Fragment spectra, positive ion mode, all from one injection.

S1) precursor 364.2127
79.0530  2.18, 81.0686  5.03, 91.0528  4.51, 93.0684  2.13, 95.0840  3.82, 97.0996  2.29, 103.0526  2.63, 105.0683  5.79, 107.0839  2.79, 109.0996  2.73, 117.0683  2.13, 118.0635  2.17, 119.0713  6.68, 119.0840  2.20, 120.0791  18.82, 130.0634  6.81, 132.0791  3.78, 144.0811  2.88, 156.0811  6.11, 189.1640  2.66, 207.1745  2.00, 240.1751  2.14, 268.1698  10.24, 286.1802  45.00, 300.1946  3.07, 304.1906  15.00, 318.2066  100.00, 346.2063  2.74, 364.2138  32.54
Likely formula C20H29NO5 ([M+H]+, ion C20H30NO5+). Confidence 0.98. RT = 560 s.
Peak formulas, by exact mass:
364.2138 C20H30NO5+ precursor
318.2066 C19H28NO3+ loss of CH2O2
304.1906 C18H26NO3+ loss of C2H4O2
286.1802 C18H24NO2+ loss of C2H6O3
268.1698 C18H22NO+ loss of C2H8O4
156.0811 C11H10N+
119.0713 C5H11O3+

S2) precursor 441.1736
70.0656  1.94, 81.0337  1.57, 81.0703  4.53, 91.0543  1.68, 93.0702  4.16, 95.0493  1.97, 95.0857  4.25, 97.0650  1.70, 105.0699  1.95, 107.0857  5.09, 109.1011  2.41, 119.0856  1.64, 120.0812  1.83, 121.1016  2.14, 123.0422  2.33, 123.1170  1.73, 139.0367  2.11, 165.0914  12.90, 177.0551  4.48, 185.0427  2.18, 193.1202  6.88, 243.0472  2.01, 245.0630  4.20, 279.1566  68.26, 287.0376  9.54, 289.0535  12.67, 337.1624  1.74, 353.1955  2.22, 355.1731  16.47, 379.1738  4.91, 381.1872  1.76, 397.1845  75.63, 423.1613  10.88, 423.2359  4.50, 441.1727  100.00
Likely formula C19H30O10 ([M+Na]+, ion C19H30NaO10+). Confidence 0.99. RT = 560 s.
Peak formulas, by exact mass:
441.1727 C19H30NaO10+ precursor
423.1613 C19H28NaO9+ loss of H2O
397.1845 C18H30NaO8+ loss of CO2
379.1738 C18H28NaO7+ loss of CH2O3
355.1731 C16H28NaO7+ loss of C3H2O3
289.0535 C9H14NaO9+ loss of C10H16O
287.0376 C9H12NaO9+ loss of C10H18O
279.1566 C14H24NaO4+ loss of C5H6O6
245.0630 C8H14NaO7+ loss of C11H16O3
193.1202 C10H18NaO2+
177.0551 C10H9O3+
165.0914 C10H13O2+
107.0857 C8H11+
95.0857 C7H11+
93.0702 C7H9+
81.0703 C6H9+

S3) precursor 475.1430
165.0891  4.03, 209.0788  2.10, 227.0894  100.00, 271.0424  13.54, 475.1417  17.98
Likely formula C18H28O13 ([M+Na]+, ion C18H28NaO13+). Confidence 0.98. RT = 553 s.
Peak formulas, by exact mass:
475.1417 C18H28NaO13+ precursor
271.0424 C9H12NaO8+
227.0894 C9H16NaO5+
165.0891 C8H14NaO2+

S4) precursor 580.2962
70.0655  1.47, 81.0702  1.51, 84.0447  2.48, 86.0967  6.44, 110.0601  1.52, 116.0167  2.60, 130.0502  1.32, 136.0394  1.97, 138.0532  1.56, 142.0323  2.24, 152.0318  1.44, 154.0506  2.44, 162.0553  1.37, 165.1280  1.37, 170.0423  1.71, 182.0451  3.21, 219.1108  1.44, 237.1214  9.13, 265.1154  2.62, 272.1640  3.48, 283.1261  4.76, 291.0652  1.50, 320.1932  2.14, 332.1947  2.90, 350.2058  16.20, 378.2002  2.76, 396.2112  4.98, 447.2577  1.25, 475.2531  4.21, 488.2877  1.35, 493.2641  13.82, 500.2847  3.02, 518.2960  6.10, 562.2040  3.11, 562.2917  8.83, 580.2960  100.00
Likely formula C25H43N5O9 ([M+Na]+, ion C25H43N5NaO9+). Confidence 0.95. RT = 552 s.
Peak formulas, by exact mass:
580.2960 C25H43N5NaO9+ precursor
518.2960 C24H41N5NaO6+ loss of CH2O3
475.2531 C22H36N4NaO6+ loss of C3H7NO3
350.2058 C16H29N3NaO4+
272.1640 C17H22NO2+
237.1214 C10H18N2NaO3+
219.1108 C10H16N2NaO2+
182.0451 C8H8NO4+
170.0423 C5H9NNaO4+
165.1280 C11H17O+
162.0553 C9H8NO2+
154.0506 C7H8NO3+
152.0318 C5H7NNaO3+
138.0532 C5H9NNaO2+
136.0394 C7H6NO2+
130.0502 C5H8NO3+
110.0601 C6H8NO+
86.0967 C5H12N+
84.0447 C4H6NO+
81.0702 C6H9+
70.0655 C4H8N+

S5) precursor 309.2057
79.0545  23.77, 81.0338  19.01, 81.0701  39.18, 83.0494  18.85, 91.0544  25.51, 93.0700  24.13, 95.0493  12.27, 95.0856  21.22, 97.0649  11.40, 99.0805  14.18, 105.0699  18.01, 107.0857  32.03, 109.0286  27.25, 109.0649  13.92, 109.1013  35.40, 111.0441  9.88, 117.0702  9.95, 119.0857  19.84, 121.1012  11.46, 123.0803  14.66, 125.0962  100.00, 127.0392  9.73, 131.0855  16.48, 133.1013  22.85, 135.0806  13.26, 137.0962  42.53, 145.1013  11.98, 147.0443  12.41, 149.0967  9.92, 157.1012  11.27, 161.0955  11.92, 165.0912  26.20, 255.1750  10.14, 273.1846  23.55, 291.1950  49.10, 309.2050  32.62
The ion is C18H29O4+. Confidence 1.00. RT = 556 s.
Peak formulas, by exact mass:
309.2050 C18H29O4+ precursor
291.1950 C18H27O3+ loss of H2O
273.1846 C18H25O2+ loss of 2 H2O
255.1750 C18H23O+ loss of 3 H2O
165.0912 C10H13O2+ loss of C8H16O2
161.0955 C11H13O+ loss of C7H16O3
157.1012 C12H13+ loss of C6H16O4
149.0967 C10H13O+ loss of C8H16O3
147.0443 C9H7O2+ loss of C9H22O2
145.1013 C11H13+ loss of C7H16O4
137.0962 C9H13O+ loss of C9H16O3
135.0806 C9H11O+ loss of C9H18O3
133.1013 C10H13+ loss of C8H16O4
131.0855 C10H11+ loss of C8H18O4
127.0392 C6H7O3+ loss of C12H22O
125.0962 C8H13O+ loss of C10H16O3
123.0803 C8H11O+ loss of C10H18O3
121.1012 C9H13+ loss of C9H16O4
119.0857 C9H11+ loss of C9H18O4
117.0702 C9H9+ loss of C9H20O4
111.0441 C6H7O2+ loss of C12H22O2
109.1013 C8H13+
109.0649 C7H9O+
109.0286 C6H5O2+
107.0857 C8H11+
105.0699 C8H9+
99.0805 C6H11O+
97.0649 C6H9O+
95.0856 C7H11+
95.0493 C6H7O+
93.0700 C7H9+
91.0544 C7H7+
83.0494 C5H7O+
81.0701 C6H9+
81.0338 C5H5O+
79.0545 C6H7+

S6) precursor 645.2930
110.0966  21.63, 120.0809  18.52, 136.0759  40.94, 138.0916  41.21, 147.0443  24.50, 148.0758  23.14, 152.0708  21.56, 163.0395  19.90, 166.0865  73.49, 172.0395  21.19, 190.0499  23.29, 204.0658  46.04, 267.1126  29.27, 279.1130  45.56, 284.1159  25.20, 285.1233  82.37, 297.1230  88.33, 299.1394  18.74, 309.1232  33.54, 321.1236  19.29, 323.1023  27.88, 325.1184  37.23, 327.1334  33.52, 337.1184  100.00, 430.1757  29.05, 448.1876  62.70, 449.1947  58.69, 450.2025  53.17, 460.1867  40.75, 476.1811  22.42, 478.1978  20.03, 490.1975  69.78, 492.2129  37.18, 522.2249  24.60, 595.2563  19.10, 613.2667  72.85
Likely formula C35H40N4O8 ([M+H]+, ion C35H41N4O8+). Confidence 0.98. RT = 557 s.
Possible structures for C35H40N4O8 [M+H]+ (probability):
C=CC1=C(C)C(Cc2[nH]c(C3c4[nH]c(Cc5[nH]c(C=O)c(C)c5CCO)c(C)c4C(=O)C3C(=O)OC)c(CCC(=O)O)c2C)NC1=O (0.30)
not listed (0.70)
Peak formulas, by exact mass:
613.2667 C34H37N4O7+ loss of CH4O
595.2563 C34H35N4O6+ loss of CH6O2
522.2249 C28H32N3O7+ loss of C7H9NO
492.2129 C27H30N3O6+ loss of C8H11NO2
490.1975 C27H28N3O6+ loss of C8H13NO2
478.1978 C26H28N3O6+ loss of C9H13NO2
476.1811 C26H26N3O6+ loss of C9H15NO2
460.1867 C26H26N3O5+ loss of C9H15NO3
450.2025 C25H28N3O5+ loss of C10H13NO3
448.1876 C25H26N3O5+ loss of C10H15NO3
430.1757 C25H24N3O4+
337.1184 C19H17N2O4+
327.1334 C18H19N2O4+
325.1184 C18H17N2O4+
323.1023 C18H15N2O4+
321.1236 C19H17N2O3+
309.1232 C18H17N2O3+
299.1394 C17H19N2O3+
297.1230 C17H17N2O3+
285.1233 C16H17N2O3+
284.1159 C16H16N2O3+•
279.1130 C17H15N2O2+
267.1126 C16H15N2O2+
204.0658 C11H10NO3+
190.0499 C10H8NO3+
172.0395 C10H6NO2+
166.0865 C9H12NO2+
163.0395 C9H7O3+
152.0708 C8H10NO2+
148.0758 C9H10NO+
147.0443 C9H7O2+
138.0916 C8H12NO+
136.0759 C8H10NO+
120.0809 C8H10N+
110.0966 C7H12N+

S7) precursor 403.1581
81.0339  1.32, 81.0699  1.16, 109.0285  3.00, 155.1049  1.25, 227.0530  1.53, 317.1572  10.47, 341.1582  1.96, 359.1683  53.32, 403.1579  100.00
Likely formula C16H28O10 ([M+Na]+, ion C16H28NaO10+). Confidence 0.97. RT = 554 s.
Peak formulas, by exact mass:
403.1579 C16H28NaO10+ precursor
359.1683 C15H28NaO8+ loss of CO2
317.1572 C13H26NaO7+ loss of C3H2O3
109.0285 C6H5O2+

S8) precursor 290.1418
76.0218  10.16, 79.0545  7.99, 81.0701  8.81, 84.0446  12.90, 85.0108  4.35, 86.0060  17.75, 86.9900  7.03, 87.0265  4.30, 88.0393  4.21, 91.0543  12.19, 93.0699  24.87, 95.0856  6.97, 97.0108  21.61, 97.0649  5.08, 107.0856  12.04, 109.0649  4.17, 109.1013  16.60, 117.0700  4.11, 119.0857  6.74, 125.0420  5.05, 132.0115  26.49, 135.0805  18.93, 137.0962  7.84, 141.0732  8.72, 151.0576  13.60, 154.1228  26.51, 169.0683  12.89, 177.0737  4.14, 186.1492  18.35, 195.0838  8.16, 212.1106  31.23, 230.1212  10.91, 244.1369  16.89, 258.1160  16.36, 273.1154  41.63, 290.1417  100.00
Likely formula C13H23NO4S ([M+H]+, ion C13H24NO4S+). Confidence 0.97. RT = 551 s.
Possible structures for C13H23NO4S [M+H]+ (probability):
COC(=O)CCCCCCCC1NC(C(=O)O)CS1 (in silico) (0.19)
not listed (0.81)
Peak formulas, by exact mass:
290.1417 C13H24NO4S+ precursor
273.1154 C13H21O4S+ loss of NH3
258.1160 C12H20NO3S+ loss of CH4O
244.1369 C12H22NO2S+ loss of CH2O2
230.1212 C11H20NO2S+ loss of C2H4O2
212.1106 C11H18NOS+ loss of C2H6O3
195.0838 C11H15OS+ loss of C2H9NO3
186.1492 C10H20NO2+ loss of C3H4O2S
177.0737 C11H13S+ loss of C2H11NO4
169.0683 C9H13OS+ loss of C4H11NO3
154.1228 C9H16NO+ loss of C4H8O3S
151.0576 C9H11S+ loss of C4H13NO4
141.0732 C8H13S+ loss of C5H11NO4
137.0962 C9H13O+ loss of C4H11NO3S
135.0805 C9H11O+ loss of C4H13NO3S
132.0115 C4H6NO2S+ loss of C9H18O2
125.0420 C7H9S+ loss of C6H15NO4
119.0857 C9H11+ loss of C4H13NO4S
117.0700 C9H9+ loss of C4H15NO4S
109.1013 C8H13+ loss of C5H11NO4S
109.0649 C7H9O+ loss of C6H15NO3S
107.0856 C8H11+ loss of C5H13NO4S
97.0649 C6H9O+ loss of C7H15NO3S
97.0108 C5H5S+ loss of C8H19NO4
95.0856 C7H11+ loss of C6H13NO4S
93.0699 C7H9+ loss of C6H15NO4S
91.0543 C7H7+ loss of C6H17NO4S
88.0393 C3H6NO2+
87.0265 C4H7S+
86.9900 C3H3OS+
86.0060 C3H4NS+
85.0108 C4H5S+
84.0446 C4H6NO+
81.0701 C6H9+
79.0545 C6H7+
76.0218 C2H6NS+

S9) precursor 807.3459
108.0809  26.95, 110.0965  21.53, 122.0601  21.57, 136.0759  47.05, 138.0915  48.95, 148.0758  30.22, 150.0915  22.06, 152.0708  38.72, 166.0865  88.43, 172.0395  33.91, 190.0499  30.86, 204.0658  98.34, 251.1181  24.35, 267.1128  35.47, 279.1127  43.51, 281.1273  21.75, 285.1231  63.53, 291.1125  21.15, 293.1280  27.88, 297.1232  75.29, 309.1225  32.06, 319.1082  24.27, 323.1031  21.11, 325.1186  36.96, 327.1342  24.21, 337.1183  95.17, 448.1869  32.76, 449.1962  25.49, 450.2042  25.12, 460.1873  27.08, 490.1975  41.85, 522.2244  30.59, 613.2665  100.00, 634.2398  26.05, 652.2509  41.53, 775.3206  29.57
Likely formula C41H50N4O13 ([M+H]+, ion C41H51N4O13+). Likely class: Tetrapyrroles and derivatives. Confidence 0.97. RT = 554 s.
Possible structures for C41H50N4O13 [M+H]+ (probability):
C=CC1=C(C)C(Cc2[nH]c(C3c4[nH]c(Cc5[nH]c(C=O)c(C)c5CCOC5OC(CO)C(O)C(O)C5O)c(C)c4C(=O)C3C(=O)OC)c(CCC(=O)O)c2C)NC1=O (0.47)
not listed (0.53)
Peak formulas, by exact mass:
775.3206 C40H47N4O12+ loss of CH4O
652.2509 C33H38N3O11+ loss of C8H13NO2
634.2398 C33H36N3O10+ loss of C8H15NO3
522.2244 C28H32N3O7+
490.1975 C27H28N3O6+
460.1873 C26H26N3O5+
450.2042 C25H28N3O5+
448.1869 C25H26N3O5+
337.1183 C19H17N2O4+
327.1342 C18H19N2O4+
325.1186 C18H17N2O4+
323.1031 C18H15N2O4+
319.1082 C19H15N2O3+
309.1225 C18H17N2O3+
297.1232 C17H17N2O3+
293.1280 C18H17N2O2+
291.1125 C18H15N2O2+
285.1231 C16H17N2O3+
281.1273 C14H19NO5+•
279.1127 C17H15N2O2+
267.1128 C16H15N2O2+
251.1181 C16H15N2O+
204.0658 C11H10NO3+
190.0499 C10H8NO3+
172.0395 C10H6NO2+
166.0865 C9H12NO2+
152.0708 C8H10NO2+
150.0915 C9H12NO+
148.0758 C9H10NO+
138.0915 C8H12NO+
136.0759 C8H10NO+
122.0601 C7H8NO+
110.0965 C7H12N+
108.0809 C7H10N+

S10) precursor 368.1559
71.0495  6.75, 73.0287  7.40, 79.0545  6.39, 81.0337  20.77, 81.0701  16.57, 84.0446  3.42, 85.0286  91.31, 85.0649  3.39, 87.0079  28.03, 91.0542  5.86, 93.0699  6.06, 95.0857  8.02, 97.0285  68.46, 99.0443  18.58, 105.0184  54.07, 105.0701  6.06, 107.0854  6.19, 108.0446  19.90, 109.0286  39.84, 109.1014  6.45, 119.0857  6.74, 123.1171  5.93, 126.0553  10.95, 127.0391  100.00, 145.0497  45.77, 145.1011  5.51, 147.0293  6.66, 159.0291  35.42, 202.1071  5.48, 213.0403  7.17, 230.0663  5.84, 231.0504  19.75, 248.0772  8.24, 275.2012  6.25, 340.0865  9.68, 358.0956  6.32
Likely formula C14H22O10 ([M+NH4]+, ion C14H26NO10+). Confidence 0.98. RT = 558 s.
Peak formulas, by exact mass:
248.0772 C9H14NO7+ loss of C5H12O3
202.1071 C9H16NO4+ loss of C5H10O6
159.0291 C6H7O5+
147.0293 C5H7O5+
145.1011 C11H13+
145.0497 C6H9O4+
127.0391 C6H7O3+
123.1171 C9H15+
119.0857 C9H11+
109.1014 C8H13+
109.0286 C6H5O2+
107.0854 C8H11+
105.0701 C8H9+
105.0184 C3H5O4+
99.0443 C5H7O2+
97.0285 C5H5O2+
95.0857 C7H11+
93.0699 C7H9+
91.0542 C7H7+
87.0079 C3H3O3+
85.0286 C4H5O2+
81.0701 C6H9+
81.0337 C5H5O+
79.0545 C6H7+
73.0287 C3H5O2+
71.0495 C4H7O+

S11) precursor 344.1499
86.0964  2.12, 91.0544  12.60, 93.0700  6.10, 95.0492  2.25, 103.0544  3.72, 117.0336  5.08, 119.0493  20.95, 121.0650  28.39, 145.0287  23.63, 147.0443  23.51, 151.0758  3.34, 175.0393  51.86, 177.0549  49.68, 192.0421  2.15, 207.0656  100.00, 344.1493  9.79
C19H21NO5, [M+H]+: N-trans-Sinapoyltyramine or an isomer (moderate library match). COc1cc(C=CC(=O)NCCc2ccc(O)cc2)cc(OC)c1O. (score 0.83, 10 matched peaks). RT = 560 s.
Peak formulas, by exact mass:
344.1493 C19H22NO5+ precursor
207.0656 C11H11O4+ loss of C8H11NO
175.0393 C10H7O3+ loss of C9H15NO2
147.0443 C9H7O2+ loss of C10H15NO3
145.0287 C9H5O2+ loss of C10H17NO3
121.0650 C8H9O+
119.0493 C8H7O+
103.0544 C8H7+
95.0492 C6H7O+
93.0700 C7H9+
91.0544 C7H7+

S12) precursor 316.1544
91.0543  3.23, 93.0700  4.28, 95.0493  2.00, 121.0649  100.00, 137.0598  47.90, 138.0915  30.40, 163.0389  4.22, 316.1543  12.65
Likely formula C18H21NO4 ([M+H]+, ion C18H22NO4+). Confidence 0.99. RT = 551 s.
Possible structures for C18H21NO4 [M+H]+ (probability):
n-dihydroferuloyltyramine, COc1cc(CCC(=O)NCCc2ccc(O)cc2)ccc1O (0.46)
not listed (0.54)
Peak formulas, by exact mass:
316.1543 C18H22NO4+ precursor
163.0389 C9H7O3+ loss of C9H15NO
138.0915 C8H12NO+ loss of C10H10O3
137.0598 C8H9O2+ loss of C10H13NO2
121.0649 C8H9O+ loss of C10H13NO3
93.0700 C7H9+

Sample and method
Sample origin: Solanum lycopersicum
Acquired on: Q Exactive
Study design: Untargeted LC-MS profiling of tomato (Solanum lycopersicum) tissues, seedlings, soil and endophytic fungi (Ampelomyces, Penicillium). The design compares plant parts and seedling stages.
Material: Seed
Method: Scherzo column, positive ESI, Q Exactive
Extract: methanol-water (1:1)
Project: Tomato Endophyte Positive Mode
Keywords: Tomato, Endophyte
